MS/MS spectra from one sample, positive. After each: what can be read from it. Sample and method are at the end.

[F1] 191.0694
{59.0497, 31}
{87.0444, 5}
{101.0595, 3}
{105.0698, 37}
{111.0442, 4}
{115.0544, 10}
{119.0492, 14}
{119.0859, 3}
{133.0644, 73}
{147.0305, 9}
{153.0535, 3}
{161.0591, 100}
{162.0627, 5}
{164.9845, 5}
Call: Fragments: 161.0591 C10H9O2+, 133.0644 C9H9O+, 105.0698 C8H9+, 59.0497 C3H7O+. The ion is C11H11O3+. (p = 1.00). RT = 7.8 min

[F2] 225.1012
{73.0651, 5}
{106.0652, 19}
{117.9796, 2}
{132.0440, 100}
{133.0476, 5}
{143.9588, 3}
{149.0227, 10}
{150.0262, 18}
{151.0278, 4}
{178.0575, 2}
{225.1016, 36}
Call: The ion is C14H13N2O+. (p = 0.99). RT = 8.4 min

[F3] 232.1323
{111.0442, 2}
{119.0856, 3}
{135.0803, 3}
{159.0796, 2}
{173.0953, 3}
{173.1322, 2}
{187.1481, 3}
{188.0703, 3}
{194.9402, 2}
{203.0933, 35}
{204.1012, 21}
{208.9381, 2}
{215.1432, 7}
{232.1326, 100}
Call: Peaks explained: 204.1012 C12H14NO2+, 173.0953 C12H13O+. C14H18NO2+; most likely C14H17NO2 as [M+H]+. No structure assigned. (p = 0.97). RT = 9.2 min.
Possible structures for C14H17NO2 [M+H]+ (probability): 0.29 7-Diethylamino-4-methylcoumarin, CCN(CC)c1ccc2c(C)cc(=O)oc2c1; 0.71 none of these

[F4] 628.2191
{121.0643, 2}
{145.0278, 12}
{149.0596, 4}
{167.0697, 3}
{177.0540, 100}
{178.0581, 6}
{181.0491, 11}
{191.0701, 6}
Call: Assigned ions: 177.0540 C10H9O3+, 145.0278 C9H5O2+. C28H38NO15+; most likely C28H34O15 as [M+NH4]+. No structure assigned. (p = 0.94). RT = 8.1 min

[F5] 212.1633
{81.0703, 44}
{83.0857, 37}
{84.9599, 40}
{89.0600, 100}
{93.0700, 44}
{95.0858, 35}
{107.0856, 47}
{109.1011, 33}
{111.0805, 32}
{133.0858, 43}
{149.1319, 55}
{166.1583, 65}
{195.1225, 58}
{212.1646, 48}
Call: Assigned ions: 166.1583 C11H20N+, 149.1319 C11H17+, 107.0856 C8H11+, 93.0700 C7H9+, 83.0857 C6H11+, 81.0703 C6H9+. The ion is C12H22NO2+. (p = 0.99). RT = 8.2 min

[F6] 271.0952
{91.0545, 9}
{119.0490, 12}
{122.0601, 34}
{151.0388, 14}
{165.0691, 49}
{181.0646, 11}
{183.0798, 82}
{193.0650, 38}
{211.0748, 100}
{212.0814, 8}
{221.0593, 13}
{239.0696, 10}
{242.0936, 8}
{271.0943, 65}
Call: Main product ions: 211.0748 C14H11O2+, 193.0650 C14H9O+, 183.0798 C13H11O+, 165.0691 C13H9+. C16H15O4+; most likely C16H14O4 as [M+H]+. No structure assigned. (p = 0.75). RT = 7.6 min.
Possible structures for C16H14O4 [M+H]+ (probability): 0.34 COc1cc(C=Cc2ccc(O)c(C=O)c2)ccc1O; 0.03 COc1cc(C=Cc2ccc(O)cc2)cc(C=O)c1O (in silico); 0.63 none of these

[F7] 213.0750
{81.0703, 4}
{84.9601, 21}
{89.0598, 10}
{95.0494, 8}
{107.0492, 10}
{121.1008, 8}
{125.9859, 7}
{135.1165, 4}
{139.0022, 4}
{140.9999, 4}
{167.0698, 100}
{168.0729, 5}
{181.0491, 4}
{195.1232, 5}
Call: C10H13O5+; most likely C10H12O5 as [M+H]+. No structure assigned. (p = 0.94). RT = 7.4 min.
Possible structures for C10H12O5 [M+H]+ (probability): 0.15 Danielone, COc1cc(C(=O)CO)cc(OC)c1O; 0.04 COc1cc(CC(=O)O)cc(OC)c1O; 0.81 none of these

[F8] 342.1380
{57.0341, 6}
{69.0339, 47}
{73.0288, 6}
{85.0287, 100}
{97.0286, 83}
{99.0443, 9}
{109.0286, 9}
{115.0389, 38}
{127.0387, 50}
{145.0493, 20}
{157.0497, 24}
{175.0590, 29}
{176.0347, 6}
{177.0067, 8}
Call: Fragment formulas: 97.0286 C5H5O2+, 85.0287 C4H5O2+. C12H24NO10+; most likely C12H20O10 as [M+NH4]+. No structure assigned. (p = 0.90). RT = 1.6 min.
Possible structures for C12H20O10 [M+NH4]+ (probability): 0.11 bis-fructose 2',1:2,1'-dianhydride, OCC1OC2(COC3(CO2)OC(CO)C(O)C3O)C(O)C1O; 0.10 OCC1OC(O)C(O)C(O)C1OC1OC2COC(C2O)C1O; 0.10 OCC1OC2OCC3(OCC(O)C(O)C3O)OC2C(O)C1O; 0.10 OCC1OC2OC3C(OC(CO)C(O)C3O)OC2C(O)C1O; 0.09 OCC1OC2OCC3(OC(CO)C(O)C3O)OC2C(O)C1O; 0.50 none of these

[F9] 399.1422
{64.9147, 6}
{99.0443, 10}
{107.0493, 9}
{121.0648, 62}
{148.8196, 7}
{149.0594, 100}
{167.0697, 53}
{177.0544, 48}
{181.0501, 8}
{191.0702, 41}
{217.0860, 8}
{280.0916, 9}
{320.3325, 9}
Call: Fragment formulas: 149.0594 C9H9O2+, 121.0648 C8H9O+. The ion is C22H23O7+. (p = 0.93). RT = 8.1 min

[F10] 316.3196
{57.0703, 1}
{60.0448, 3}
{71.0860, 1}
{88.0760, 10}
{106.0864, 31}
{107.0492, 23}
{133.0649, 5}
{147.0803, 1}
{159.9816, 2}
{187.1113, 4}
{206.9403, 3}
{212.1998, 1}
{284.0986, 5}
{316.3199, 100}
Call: The ion is C19H42NO2+. Class: Fatty Acyls. (p = 0.95). RT = 8.2 min

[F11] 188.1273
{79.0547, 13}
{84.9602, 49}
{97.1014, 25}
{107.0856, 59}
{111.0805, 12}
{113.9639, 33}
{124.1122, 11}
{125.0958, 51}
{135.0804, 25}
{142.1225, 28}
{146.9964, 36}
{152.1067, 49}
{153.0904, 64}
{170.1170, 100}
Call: Fragment formulas: 170.1170 C9H16NO2+, 153.0904 C9H13O2+, 152.1067 C9H14NO+, 142.1225 C8H16NO+, 125.0958 C8H13O+, 107.0856 C8H11+. C9H18NO3+; most likely C9H17NO3 as [M+H]+. No structure assigned. (p = 0.94). RT = 7.5 min.
Possible structures for C9H17NO3 [M+H]+ (probability): 0.52 9-amino-9-oxononanoic acid, NC(=O)CCCCCCCC(=O)O; 0.07 8-amino-7-oxononanoic acid, CC(N)C(=O)CCCCCC(=O)O; 0.05 8-amino-2-methyl-8-oxooctanoic acid, CC(CCCCCC(N)=O)C(=O)O; 0.36 none of these

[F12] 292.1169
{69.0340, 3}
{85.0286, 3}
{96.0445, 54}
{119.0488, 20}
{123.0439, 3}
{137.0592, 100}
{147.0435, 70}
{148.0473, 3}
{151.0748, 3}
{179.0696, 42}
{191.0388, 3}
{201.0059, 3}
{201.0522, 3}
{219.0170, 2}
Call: Fragments: 147.0435 C9H7O2+, 137.0592 C8H9O2+, 96.0445 C5H6NO+. Ion formula probably C15H18NO5+. (p = 0.57). RT = 1.7 min

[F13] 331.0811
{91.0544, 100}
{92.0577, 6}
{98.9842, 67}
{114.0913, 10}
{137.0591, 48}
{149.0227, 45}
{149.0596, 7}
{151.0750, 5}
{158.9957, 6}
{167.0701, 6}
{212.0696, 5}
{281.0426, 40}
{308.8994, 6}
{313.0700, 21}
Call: Fragment formulas: 281.0426 C16H9O5+, 149.0227 C8H5O3+, 137.0591 C8H9O2+, 91.0544 C7H7+. The ion is C17H15O7+. (p = 0.95). RT = 7.5 min

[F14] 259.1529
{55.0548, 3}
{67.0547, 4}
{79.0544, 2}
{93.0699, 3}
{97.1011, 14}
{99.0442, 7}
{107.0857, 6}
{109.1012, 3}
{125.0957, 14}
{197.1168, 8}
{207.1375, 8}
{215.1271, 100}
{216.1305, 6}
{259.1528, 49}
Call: Fragment formulas: 215.1271 C11H19O4+, 197.1168 C11H17O3+, 125.0957 C8H13O+, 107.0857 C8H11+, 99.0442 C5H7O2+, 97.1011 C7H13+. The ion is C13H23O5+. (p = 0.92). RT = 8.0 min.
Possible structures (probability): 0.24 bis(2-hydroxyethyl) nonanedioate, O=C(CCCCCCCC(=O)OCCO)OCCO as [M+H-H2O]+; 0.16 1,4,7-trioxacyclohexadecane-8,16-dione, O=C1CCCCCCCC(=O)OCCOCCO1 as [M+H]+; 0.07 9-[2-(2-hydroxyethoxy)ethoxy]-9-oxononanoic acid, O=C(O)CCCCCCCC(=O)OCCOCCO as [M+H-H2O]+; 0.53 none of these

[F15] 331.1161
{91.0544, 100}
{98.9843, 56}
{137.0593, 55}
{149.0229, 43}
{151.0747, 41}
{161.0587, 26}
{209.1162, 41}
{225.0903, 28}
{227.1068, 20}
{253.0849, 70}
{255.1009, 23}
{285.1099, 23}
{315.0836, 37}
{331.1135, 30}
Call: Fragment formulas: 253.0849 C16H13O3+, 137.0593 C8H9O2+, 91.0544 C7H7+. C18H19O6+; most likely C18H18O6 as [M+H]+. No structure assigned. (p = 0.97). RT = 8.2 min.
Possible structures for C18H18O6 [M+H]+ (probability): 0.11 3,4-bis(4-hydroxy-3-methoxyphenyl)oxolan-2-one, COc1cc(C2COC(=O)C2c2ccc(O)c(OC)c2)ccc1O; 0.07 Ficusal, COc1cc(C2Oc3c(OC)cc(C=O)cc3C2CO)ccc1O; 0.05 COc1cc(O)cc(C2Oc3c(OC)cc(C=O)cc3C2CO)c1; 0.77 none of these

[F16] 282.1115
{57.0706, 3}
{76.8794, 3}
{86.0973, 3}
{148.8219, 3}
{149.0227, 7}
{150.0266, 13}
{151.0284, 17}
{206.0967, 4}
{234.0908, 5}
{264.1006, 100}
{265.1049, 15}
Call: C17H16NO3+; most likely C17H15NO3 as [M+H]+. No structure assigned. (p = 0.96). RT = 7.3 min.
Possible structures for C17H15NO3 [M+H]+ (probability): 0.22 Noroliveroline, OC1c2ccccc2-c2c3c(cc4c2C1NCC4)OCO3; 0.07 ON1CCc2cc3c(c4c2C1Cc1ccccc1-4)OCO3 (in silico); 0.06 CC1(O)c2ccccc2C2NC(=O)OC2c2ccccc21; 0.03 OC(c1ccccc1)C1NC=Cc2cc3c(cc21)OCO3 (in silico); 0.62 none of these

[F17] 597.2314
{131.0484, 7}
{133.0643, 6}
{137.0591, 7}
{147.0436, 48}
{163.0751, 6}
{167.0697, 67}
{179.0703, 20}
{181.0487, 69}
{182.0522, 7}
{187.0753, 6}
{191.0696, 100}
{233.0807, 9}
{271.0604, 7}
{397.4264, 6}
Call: C32H37O11+; most likely C32H36O11 as [M+H]+. No structure assigned. (p = 0.75). RT = 8.2 min

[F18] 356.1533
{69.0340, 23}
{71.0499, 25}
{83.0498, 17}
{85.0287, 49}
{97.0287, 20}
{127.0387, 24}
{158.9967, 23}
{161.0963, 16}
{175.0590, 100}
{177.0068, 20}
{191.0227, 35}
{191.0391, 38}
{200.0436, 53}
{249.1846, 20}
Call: Peaks explained: 175.0590 C7H11O5+, 85.0287 C4H5O2+. C13H26NO10+; most likely C13H22O10 as [M+NH4]+. No structure assigned. (p = 0.93). RT = 1.6 min

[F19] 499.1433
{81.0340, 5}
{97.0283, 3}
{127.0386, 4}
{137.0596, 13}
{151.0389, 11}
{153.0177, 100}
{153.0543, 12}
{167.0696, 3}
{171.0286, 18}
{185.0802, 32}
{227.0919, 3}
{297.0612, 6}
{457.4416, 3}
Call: C22H27O13+; most likely C22H26O13 as [M+H]+. No structure assigned. (p = 0.98). RT = 7.6 min.
Possible structures for C22H26O13 [M+H]+ (probability): 0.44 COc1cc(OC2OC(COC(=O)c3cc(O)c(O)c(O)c3)C(O)C(O)C2O)cc(OC)c1OC; 0.03 COc1cc(OC)c(OC2OC(COC(=O)c3cc(O)c(O)c(O)c3)C(O)C(O)C2O)c(OC)c1; 0.53 none of these

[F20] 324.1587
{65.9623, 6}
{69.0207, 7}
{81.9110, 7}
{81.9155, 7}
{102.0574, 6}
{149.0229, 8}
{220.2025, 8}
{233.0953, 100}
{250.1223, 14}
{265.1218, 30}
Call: Assigned ions: 265.1218 C18H17O2+, 233.0953 C17H13O+. C20H22NO3+; most likely C20H21NO3 as [M+H]+. No structure assigned. (p = 0.91). RT = 8.9 min.
Possible structures for C20H21NO3 [M+H]+ (probability): 0.36 N-Acetylnornuciferine, COc1cc2c3c(c1OC)-c1ccccc1CC3N(C(C)=O)CC2; 0.04 N-[2-(3,4-dimethoxyphenanthren-1-yl)ethyl]acetamide, COc1cc(CCNC(C)=O)c2ccc3ccccc3c2c1OC; 0.60 none of these

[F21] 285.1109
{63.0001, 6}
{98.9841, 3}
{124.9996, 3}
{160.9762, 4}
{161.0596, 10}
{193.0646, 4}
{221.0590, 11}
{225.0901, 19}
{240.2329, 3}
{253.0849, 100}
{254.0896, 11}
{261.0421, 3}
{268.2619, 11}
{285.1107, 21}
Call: Fragments: 253.0849 C16H13O3+, 225.0901 C15H13O2+, 221.0590 C15H9O2+, 161.0596 C10H9O2+. The ion is C17H17O4+. (p = 1.00). RT = 8.1 min

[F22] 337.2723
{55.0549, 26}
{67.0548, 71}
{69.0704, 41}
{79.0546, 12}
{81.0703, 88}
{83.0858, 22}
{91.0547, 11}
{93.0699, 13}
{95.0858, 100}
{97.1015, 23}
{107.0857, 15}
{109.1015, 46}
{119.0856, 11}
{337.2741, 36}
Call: Main product ions: 109.1015 C8H13+, 95.0858 C7H11+, 81.0703 C6H9+, 67.0548 C5H7+. [M+H-H2O]+ of MG 18:2, C21H38O4. (p = 0.90). RT = 14.7 min

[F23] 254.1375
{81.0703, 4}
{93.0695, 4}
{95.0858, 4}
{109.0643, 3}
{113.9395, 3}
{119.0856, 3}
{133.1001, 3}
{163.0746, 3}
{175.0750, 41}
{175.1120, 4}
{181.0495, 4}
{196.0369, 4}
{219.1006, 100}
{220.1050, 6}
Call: Main product ions: 219.1006 C13H15O3+, 181.0495 C9H9O4+, 175.0750 C11H11O2+, 95.0858 C7H11+. C13H20NO4+; most likely C13H16O4 as [M+NH4]+. No structure assigned. (p = 0.91). RT = 8.2 min

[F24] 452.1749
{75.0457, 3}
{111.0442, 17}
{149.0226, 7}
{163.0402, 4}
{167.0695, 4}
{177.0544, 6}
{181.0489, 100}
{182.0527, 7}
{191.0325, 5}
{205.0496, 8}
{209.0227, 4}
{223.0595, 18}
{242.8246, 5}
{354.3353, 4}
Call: Fragment formulas: 223.0595 C11H11O5+, 205.0496 C11H9O4+, 181.0489 C9H9O4+, 111.0442 C6H7O2+. C18H30NO12+; most likely C18H26O12 as [M+NH4]+. No structure assigned. (p = 0.98). RT = 6.8 min.
Possible structures for C18H26O12 [M+NH4]+ (probability): 0.35 COC(=O)CC1C(C(=O)OC)=COC(OC2OC(CO)C(O)C(O)C2O)C1=CCO; 0.65 none of these

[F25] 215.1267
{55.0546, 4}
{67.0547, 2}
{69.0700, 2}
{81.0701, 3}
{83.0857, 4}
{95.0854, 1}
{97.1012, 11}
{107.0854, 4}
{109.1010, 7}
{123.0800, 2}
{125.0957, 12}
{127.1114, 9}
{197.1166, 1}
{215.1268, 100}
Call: Main product ions: 127.1114 C8H15O+, 125.0957 C8H13O+, 109.1010 C8H13+, 107.0854 C8H11+, 97.1012 C7H13+, 55.0546 C4H7+. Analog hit: Azelaic acid | O=C(O)CCCCCCCC(=O)O | [M+H]+ | delta +26.0157 | +C2H2. Formula C11H18O4, [M+H]+. Treat the relationship as a lead only. RT = 8.0 min

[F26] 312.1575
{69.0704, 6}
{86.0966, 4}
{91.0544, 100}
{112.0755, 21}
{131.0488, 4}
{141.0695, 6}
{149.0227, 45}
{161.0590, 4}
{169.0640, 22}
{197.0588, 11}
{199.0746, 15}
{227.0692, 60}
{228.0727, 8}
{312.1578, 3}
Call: Main product ions: 227.0692 C14H11O3+, 91.0544 C7H7+. C19H22NO3+; most likely C19H21NO3 as [M+H]+. No structure assigned. (p = 0.99). RT = 9.4 min.
Possible structures for C19H21NO3 [M+H]+ (probability): 0.48 Piperettine, O=C(C=CC=CC=Cc1ccc2c(c1)OCO2)N1CCCCC1; 0.52 none of these

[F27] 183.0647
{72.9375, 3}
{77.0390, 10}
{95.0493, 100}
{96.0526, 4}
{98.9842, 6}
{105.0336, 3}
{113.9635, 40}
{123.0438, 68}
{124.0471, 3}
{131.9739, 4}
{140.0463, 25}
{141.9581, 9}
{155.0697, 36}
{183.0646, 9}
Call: Assigned ions: 155.0697 C8H11O3+, 123.0438 C7H7O2+, 95.0493 C6H7O+, 77.0390 C6H5+. C9H11O4+; most likely C9H10O4 as [M+H]+. No structure assigned. (p = 0.99). RT = 7.8 min.
Possible structures for C9H10O4 [M+H]+ (probability): 0.38 Syringaldehyde, COc1cc(C=O)cc(OC)c1O; 0.62 none of these

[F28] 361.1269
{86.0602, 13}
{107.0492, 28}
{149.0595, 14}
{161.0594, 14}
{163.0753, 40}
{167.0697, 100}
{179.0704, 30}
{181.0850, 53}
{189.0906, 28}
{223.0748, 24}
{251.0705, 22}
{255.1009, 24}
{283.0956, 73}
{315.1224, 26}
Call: Assigned ions: 283.0956 C17H15O4+, 181.0850 C10H13O3+, 179.0704 C10H11O3+, 167.0697 C9H11O3+, 163.0753 C10H11O2+, 107.0492 C7H7O+. C19H21O7+; most likely C19H20O7 as [M+H]+. No structure assigned. (p = 0.80). RT = 8.1 min

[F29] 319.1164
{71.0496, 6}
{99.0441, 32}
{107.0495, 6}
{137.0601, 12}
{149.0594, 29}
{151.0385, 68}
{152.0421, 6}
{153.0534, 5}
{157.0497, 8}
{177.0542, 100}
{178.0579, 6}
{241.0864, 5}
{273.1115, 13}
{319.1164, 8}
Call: Main product ions: 177.0542 C10H9O3+, 151.0385 C8H7O3+. C17H19O6+; most likely C17H18O6 as [M+H]+. No structure assigned. (p = 0.95). RT = 7.9 min.
Possible structures for C17H18O6 [M+H]+ (probability): 0.41 COc1cc(C(=O)C(CO)c2ccc(O)c(OC)c2)ccc1O; 0.18 Erone, COc1cc(C(=O)C(CO)Oc2ccccc2OC)ccc1O; 0.07 COc1ccc(C(=O)C(O)Cc2ccc(O)c(OC)c2)c(O)c1; 0.04 COc1ccc(O)c(C(=O)C(CO)c2ccc(OC)c(O)c2)c1; 0.30 none of these

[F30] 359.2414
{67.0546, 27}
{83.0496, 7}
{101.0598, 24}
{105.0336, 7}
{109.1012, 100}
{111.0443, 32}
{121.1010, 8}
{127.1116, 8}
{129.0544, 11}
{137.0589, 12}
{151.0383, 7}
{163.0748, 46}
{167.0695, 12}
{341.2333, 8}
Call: Main product ions: 163.0748 C10H11O2+, 111.0443 C6H7O2+, 109.1012 C8H13+, 67.0546 C5H7+. Ion formula probably C19H35O6+. (p = 0.86). RT = 8.6 min.
Possible structures for C19H34O6 [M+H]+ (probability): 0.11 C=CC(CCC(C)OC1OC(C)C(O)CC1O)CC(=O)OC(C)(C)C; 0.05 CC(CCC1C(C)C1C(=O)OC(C)(C)C)OC1OC(C)C(O)CC1O; 0.84 none of these

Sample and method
Listed for the study as a whole: Bacteria, Fungi
MS platform: Q Exactive Plus
Material: building material coupon swab
Setting: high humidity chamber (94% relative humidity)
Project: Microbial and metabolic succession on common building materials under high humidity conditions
Tags: metabolomics, built environment
